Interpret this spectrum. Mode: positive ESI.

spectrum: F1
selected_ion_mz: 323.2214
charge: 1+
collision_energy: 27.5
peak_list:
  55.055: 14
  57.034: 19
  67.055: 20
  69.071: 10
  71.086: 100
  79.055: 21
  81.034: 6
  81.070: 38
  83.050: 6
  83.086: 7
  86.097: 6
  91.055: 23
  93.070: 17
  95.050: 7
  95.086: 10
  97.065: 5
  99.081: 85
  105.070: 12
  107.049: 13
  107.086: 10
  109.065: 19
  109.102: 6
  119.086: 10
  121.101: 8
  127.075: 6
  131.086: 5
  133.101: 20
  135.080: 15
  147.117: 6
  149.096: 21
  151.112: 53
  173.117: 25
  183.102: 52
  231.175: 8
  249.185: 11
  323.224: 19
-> Ion formula C19H31O4+; adduct and structure open. Confidence 1.00.

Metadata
Species named by the depositors: Oenanthe javanica
MS platform: Q Exactive
Dataset: Reference metabolome of Oenanthe javanica, several tissues, redundant spectra removed
